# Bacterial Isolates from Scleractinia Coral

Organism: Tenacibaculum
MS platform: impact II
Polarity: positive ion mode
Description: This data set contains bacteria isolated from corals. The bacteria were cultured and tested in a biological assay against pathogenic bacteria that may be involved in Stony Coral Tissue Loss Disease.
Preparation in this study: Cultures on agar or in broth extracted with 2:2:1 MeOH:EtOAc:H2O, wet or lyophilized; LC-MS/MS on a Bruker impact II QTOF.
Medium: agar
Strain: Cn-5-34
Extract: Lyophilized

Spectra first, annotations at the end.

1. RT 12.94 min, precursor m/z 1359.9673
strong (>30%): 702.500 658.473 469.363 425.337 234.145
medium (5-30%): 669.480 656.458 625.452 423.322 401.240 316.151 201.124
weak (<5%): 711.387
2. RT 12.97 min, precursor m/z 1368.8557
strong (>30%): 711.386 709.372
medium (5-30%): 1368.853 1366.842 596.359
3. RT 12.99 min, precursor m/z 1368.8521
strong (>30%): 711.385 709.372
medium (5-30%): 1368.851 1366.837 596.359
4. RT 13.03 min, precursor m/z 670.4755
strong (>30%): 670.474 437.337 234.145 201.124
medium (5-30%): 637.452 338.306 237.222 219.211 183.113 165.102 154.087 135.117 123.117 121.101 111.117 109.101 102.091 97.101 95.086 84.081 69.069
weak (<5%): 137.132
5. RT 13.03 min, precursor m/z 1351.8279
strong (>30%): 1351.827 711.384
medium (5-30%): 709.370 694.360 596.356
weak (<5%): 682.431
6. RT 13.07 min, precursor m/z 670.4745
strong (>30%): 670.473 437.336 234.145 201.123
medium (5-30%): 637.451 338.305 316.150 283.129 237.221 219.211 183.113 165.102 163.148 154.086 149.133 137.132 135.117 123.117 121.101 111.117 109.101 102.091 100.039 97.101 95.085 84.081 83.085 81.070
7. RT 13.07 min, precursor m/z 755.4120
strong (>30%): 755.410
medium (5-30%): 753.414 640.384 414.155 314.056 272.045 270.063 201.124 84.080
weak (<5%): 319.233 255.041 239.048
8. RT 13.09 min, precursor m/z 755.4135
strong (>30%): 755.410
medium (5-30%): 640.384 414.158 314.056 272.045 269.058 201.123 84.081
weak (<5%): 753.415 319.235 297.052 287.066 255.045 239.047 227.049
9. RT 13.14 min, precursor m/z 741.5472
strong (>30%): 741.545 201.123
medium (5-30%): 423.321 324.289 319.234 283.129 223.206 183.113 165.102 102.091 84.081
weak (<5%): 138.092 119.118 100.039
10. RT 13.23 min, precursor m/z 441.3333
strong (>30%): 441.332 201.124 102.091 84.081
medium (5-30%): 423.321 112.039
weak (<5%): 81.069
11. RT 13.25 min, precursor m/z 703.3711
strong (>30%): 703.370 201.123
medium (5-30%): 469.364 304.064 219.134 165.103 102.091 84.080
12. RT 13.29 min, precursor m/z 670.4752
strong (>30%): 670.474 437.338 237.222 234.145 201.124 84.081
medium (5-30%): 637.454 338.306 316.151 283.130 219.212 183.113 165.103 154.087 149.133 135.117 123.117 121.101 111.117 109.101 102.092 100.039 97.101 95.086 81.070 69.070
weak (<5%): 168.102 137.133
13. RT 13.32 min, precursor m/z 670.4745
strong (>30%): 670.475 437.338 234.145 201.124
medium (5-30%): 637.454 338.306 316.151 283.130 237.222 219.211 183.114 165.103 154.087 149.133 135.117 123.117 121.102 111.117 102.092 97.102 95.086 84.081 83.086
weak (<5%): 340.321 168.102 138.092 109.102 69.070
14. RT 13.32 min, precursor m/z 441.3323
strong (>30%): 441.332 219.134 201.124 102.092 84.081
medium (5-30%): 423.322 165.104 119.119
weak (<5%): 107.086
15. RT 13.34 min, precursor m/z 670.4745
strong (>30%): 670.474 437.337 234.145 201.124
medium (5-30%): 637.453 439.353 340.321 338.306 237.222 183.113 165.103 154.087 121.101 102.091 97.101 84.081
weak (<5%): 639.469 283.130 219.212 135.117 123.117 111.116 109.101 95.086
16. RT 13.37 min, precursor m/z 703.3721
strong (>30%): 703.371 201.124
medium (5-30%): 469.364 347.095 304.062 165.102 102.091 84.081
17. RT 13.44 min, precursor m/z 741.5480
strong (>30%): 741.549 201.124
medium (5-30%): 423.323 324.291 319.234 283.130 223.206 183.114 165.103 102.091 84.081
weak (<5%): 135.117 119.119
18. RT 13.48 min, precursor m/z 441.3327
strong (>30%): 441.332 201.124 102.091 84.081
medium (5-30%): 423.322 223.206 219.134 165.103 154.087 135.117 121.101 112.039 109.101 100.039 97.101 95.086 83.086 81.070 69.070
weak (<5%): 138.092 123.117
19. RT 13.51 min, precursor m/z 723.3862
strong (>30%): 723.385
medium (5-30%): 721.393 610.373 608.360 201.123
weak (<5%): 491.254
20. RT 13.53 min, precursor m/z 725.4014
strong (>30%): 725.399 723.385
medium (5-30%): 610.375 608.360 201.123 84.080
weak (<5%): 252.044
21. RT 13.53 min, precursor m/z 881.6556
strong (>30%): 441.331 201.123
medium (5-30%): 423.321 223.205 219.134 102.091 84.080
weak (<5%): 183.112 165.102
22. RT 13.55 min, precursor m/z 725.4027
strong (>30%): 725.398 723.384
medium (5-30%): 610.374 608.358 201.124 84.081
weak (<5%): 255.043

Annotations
1 (1359.9673): No confident match or formula.
2 (1368.8557): Unknown.
3 (1368.8521): Not annotated.
4 (670.4755): C34H64N5O8+; most likely C34H63N5O8 as [M+H]+. No structure assigned.
Ranked candidates for C34H63N5O8 [M+H]+: CCCCCCCCCCCCCC=CC(=O)N(O)CCCCCNC(=O)CCC(=O)N(O)CCCCCNC(=O)CCC(=O)NO (in silico): 16%; CC(C)CCCCCCCCCCC=CC(=O)N(O)CCCCCNC(=O)CCC(=O)N(O)CCCCCNC(=O)CCC(=O)NO (in silico): 3%; other: 81%
Peak assignments: 670.474 precursor; 437.337 C25H45N2O4+; 338.306 C21H40NO2+; 237.222 C16H29O+; 234.145 C9H20N3O4+; 219.211 C16H27+; 183.113 C9H15N2O2+; 154.087 C8H12NO2+; 137.132 C10H17+; 135.117 C10H15+; 123.117 C9H15+; 121.101 C9H13+; 111.117 C8H15+; 109.101 C8H13+; 102.091 C5H12NO+; 97.101 C7H13+; 95.086 C7H11+; 84.081 C5H10N+; 69.069 C5H9+
5 (1351.8279): No annotation.
6 (670.4745): C34H64N5O8+; most likely C34H63N5O8 as [M+H]+. No structure assigned. Likely class: Fatty Acyls. (p = 0.94).
Ranked candidates for C34H63N5O8 [M+H]+: CCCCCCCCCCCCCC=CC(=O)N(O)CCCCCNC(=O)CCC(=O)N(O)CCCCCNC(=O)CCC(=O)NO (in silico): 16%; CC(C)CCCCCCCCCCC=CC(=O)N(O)CCCCCNC(=O)CCC(=O)N(O)CCCCCNC(=O)CCC(=O)NO (in silico): 3%; other: 81%
Peak assignments: 670.473 precursor; 437.336 C25H45N2O4+; 338.305 C21H40NO2+; 316.150 C13H22N3O6+; 283.129 C13H19N2O5+; 237.221 C16H29O+; 234.145 C9H20N3O4+; 219.211 C16H27+; 183.113 C9H15N2O2+; 163.148 C12H19+; 154.086 C8H12NO2+; 149.133 C11H17+; 137.132 C10H17+; 135.117 C10H15+; 123.117 C9H15+; 121.101 C9H13+; 111.117 C8H15+; 109.101 C8H13+; 102.091 C5H12NO+; 100.039 C4H6NO2+; 97.101 C7H13+; 95.085 C7H11+; 84.081 C5H10N+; 83.085 C6H11+; 81.070 C6H9+
7 (755.4120): Unassigned.
8 (755.4135): Unassigned.
9 (741.5472): Not annotated.
10 (441.3333): Best formula C24H44N2O5 as [M+H]+; not identified further.
Peak assignments: 441.332 precursor; 423.321 C24H43N2O4+; 112.039 C5H6NO2+; 102.091 C5H12NO+; 84.081 C5H10N+; 81.069 C6H9+
11 (703.3711): No confident match or formula.
12 (670.4752): C34H64N5O8+; most likely C34H63N5O8 as [M+H]+. No structure assigned. Likely class: Fatty Acyls.
Ranked candidates for C34H63N5O8 [M+H]+: CCCCCCCCCCCCCC=CC(=O)N(O)CCCCCNC(=O)CCC(=O)N(O)CCCCCNC(=O)CCC(=O)NO (in silico): 16%; CC(C)CCCCCCCCCCC=CC(=O)N(O)CCCCCNC(=O)CCC(=O)N(O)CCCCCNC(=O)CCC(=O)NO (in silico): 3%; other: 81%
Peak assignments: 670.474 precursor; 437.338 C25H45N2O4+; 338.306 C21H40NO2+; 316.151 C13H22N3O6+; 283.130 C13H19N2O5+; 237.222 C16H29O+; 234.145 C9H20N3O4+; 219.212 C16H27+; 183.113 C9H15N2O2+; 154.087 C8H12NO2+; 149.133 C11H17+; 137.133 C10H17+; 135.117 C10H15+; 123.117 C9H15+; 121.101 C9H13+; 111.117 C8H15+; 109.101 C8H13+; 102.092 C5H12NO+; 100.039 C4H6NO2+; 97.101 C7H13+; 95.086 C7H11+; 84.081 C5H10N+; 81.070 C6H9+; 69.070 C5H9+
13 (670.4745): C34H64N5O8+; most likely C34H63N5O8 as [M+H]+. No structure assigned. (p = 0.95).
Ranked candidates for C34H63N5O8 [M+H]+: CCCCCCCCCCCCCC=CC(=O)N(O)CCCCCNC(=O)CCC(=O)N(O)CCCCCNC(=O)CCC(=O)NO (in silico): 16%; CC(C)CCCCCCCCCCC=CC(=O)N(O)CCCCCNC(=O)CCC(=O)N(O)CCCCCNC(=O)CCC(=O)NO (in silico): 3%; other: 81%
Peak assignments: 670.475 precursor; 437.338 C25H45N2O4+; 340.321 C21H42NO2+; 338.306 C21H40NO2+; 316.151 C13H22N3O6+; 237.222 C16H29O+; 234.145 C9H20N3O4+; 219.211 C16H27+; 183.114 C9H15N2O2+; 154.087 C8H12NO2+; 149.133 C11H17+; 135.117 C10H15+; 123.117 C9H15+; 121.102 C9H13+; 111.117 C8H15+; 109.102 C8H13+; 102.092 C5H12NO+; 97.102 C7H13+; 95.086 C7H11+; 84.081 C5H10N+; 83.086 C6H11+
14 (441.3323): Best formula C24H44N2O5 as [M+H]+; not identified further.
Peak assignments: 441.332 precursor; 423.322 C24H43N2O4+; 219.134 C9H19N2O4+; 119.119 C5H15N2O+; 107.086 C8H11+; 102.092 C5H12NO+; 84.081 C5H10N+
15 (670.4745): C34H64N5O8+; most likely C34H63N5O8 as [M+H]+. No structure assigned. Likely class: Fatty Acyls. (p = 0.95).
Ranked candidates for C34H63N5O8 [M+H]+: CCCCCCCCCCCCCC=CC(=O)N(O)CCCCCNC(=O)CCC(=O)N(O)CCCCCNC(=O)CCC(=O)NO (in silico): 16%; CC(C)CCCCCCCCCCC=CC(=O)N(O)CCCCCNC(=O)CCC(=O)N(O)CCCCCNC(=O)CCC(=O)NO (in silico): 3%; other: 81%
Peak assignments: 670.474 precursor; 439.353 C25H47N2O4+; 437.337 C25H45N2O4+; 340.321 C21H42NO2+; 338.306 C21H40NO2+; 283.130 C13H19N2O5+; 237.222 C16H29O+; 234.145 C9H20N3O4+; 183.113 C9H15N2O2+; 154.087 C8H12NO2+; 135.117 C10H15+; 121.101 C9H13+; 102.091 C5H12NO+; 97.101 C7H13+; 95.086 C7H11+; 84.081 C5H10N+
16 (703.3721): Unknown.
17 (741.5480): No confident match or formula.
18 (441.3327): Formula only (level 4): ion C24H45N2O5+; adduct uncertain.
Peak assignments: 441.332 precursor; 423.322 C24H43N2O4+; 223.206 C15H27O+; 219.134 C9H19N2O4+; 154.087 C8H12NO2+; 138.092 C8H12NO+; 135.117 C10H15+; 121.101 C9H13+; 112.039 C5H6NO2+; 109.101 C8H13+; 102.091 C5H12NO+; 100.039 C4H6NO2+; 97.101 C7H13+; 95.086 C7H11+; 84.081 C5H10N+; 83.086 C6H11+; 81.070 C6H9+; 69.070 C5H9+
19 (723.3862): Not annotated.
20 (725.4014): Unknown.
21 (881.6556): No annotation.
22 (725.4027): No confident match or formula.
